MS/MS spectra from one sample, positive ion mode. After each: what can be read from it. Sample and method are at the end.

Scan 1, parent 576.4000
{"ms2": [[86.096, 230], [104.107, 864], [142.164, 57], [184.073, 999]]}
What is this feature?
Likely formula C30H58NO7P ([M+H]+, ion C30H59NO7P+). Retention 423 s.

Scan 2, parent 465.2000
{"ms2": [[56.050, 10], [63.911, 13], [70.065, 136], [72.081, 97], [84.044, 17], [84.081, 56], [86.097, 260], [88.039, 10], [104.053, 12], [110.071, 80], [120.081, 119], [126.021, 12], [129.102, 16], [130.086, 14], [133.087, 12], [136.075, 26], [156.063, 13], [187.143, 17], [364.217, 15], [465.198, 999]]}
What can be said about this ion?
Likely formula C24H30N2O6 ([M+Na]+, ion C24H30N2NaO6+). Likely class: Cinnamic acids and derivatives. This ion alone may not settle the call. Retention 210 s.

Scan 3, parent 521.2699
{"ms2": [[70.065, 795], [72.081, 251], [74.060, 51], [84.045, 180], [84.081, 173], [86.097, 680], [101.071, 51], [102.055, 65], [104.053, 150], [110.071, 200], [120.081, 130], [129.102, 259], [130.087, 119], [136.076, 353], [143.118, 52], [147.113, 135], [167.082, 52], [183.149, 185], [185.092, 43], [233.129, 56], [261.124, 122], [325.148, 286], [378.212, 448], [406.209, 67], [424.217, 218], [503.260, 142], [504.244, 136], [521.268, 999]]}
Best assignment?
Ion C23H41N2O11+; neutral C23H40N2O11, RDBE 5; structure open. Retention 136 s.

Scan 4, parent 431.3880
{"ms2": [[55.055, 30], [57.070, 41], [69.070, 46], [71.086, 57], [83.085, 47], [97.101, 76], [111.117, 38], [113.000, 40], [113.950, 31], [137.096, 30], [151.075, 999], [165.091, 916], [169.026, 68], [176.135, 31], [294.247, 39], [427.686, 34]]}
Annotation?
The ion is C29H51O2+. Retention 442 s.
Possible structures for C29H50O2 [M+H]+ (probability): 8% alpha-Tocopherol, Cc1c(C)c2c(c(C)c1O)CCC(C)(CCCC(C)CCCC(C)CCCC(C)C)O2; 4% CCc1c(O)cc(C)c2c1CCC(C)(CCCC(C)CCCC(C)CCCC(C)C)O2; 3% CC1=C(C)C(=O)C(CCC(C)(C)CCCC(C)CCCC(C)CCCC(C)C)=CC1=O (in silico); 85% none of these

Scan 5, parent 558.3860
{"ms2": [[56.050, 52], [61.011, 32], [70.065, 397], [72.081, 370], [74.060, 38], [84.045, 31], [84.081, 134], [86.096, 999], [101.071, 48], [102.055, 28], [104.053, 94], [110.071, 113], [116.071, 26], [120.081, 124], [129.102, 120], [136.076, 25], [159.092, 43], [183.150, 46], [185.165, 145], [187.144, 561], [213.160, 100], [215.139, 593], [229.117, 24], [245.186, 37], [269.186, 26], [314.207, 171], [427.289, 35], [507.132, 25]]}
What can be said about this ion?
Likely formula C27H51N5O7 ([M+H]+, ion C27H52N5O7+). Retention 217 s.

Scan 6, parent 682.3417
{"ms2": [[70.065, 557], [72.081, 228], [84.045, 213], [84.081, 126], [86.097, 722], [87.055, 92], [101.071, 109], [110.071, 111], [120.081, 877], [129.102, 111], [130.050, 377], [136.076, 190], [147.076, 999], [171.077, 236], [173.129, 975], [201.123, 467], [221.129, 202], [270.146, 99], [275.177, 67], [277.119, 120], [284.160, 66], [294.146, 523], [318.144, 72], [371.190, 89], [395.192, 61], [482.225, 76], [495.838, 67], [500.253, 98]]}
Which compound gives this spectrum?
Likely formula C30H47N7O11 ([M+H]+, ion C30H48N7O11+). Likely class: Polypeptides. Retention 151 s.

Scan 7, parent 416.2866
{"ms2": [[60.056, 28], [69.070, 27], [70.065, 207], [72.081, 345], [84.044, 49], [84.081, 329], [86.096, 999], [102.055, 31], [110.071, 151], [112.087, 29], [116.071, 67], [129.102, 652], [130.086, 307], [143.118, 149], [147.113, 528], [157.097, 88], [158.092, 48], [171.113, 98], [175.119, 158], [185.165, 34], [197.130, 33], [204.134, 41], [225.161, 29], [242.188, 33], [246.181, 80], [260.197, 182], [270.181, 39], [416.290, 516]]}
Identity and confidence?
Level 3: related to the [M+H]+ ion of glutaminylleucyllysine, CC(C)CC(NC(=O)C(N)CCC(N)=O)C(=O)NC(CCCCN)C(=O)O, with +C2H4 (+28.0313 Da). Likely C19H37N5O5, observed as [M+H]+. The link is tentative. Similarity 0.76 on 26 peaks. Retention 25 s.

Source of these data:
Organism or sample type: Mus musculus
Instrument: Q Exactive
Extract: methanol-water (1:1)
Method: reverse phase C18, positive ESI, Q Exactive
Dataset: ABX 3D Mouse Plates 1-16
Tags: 3DMouse
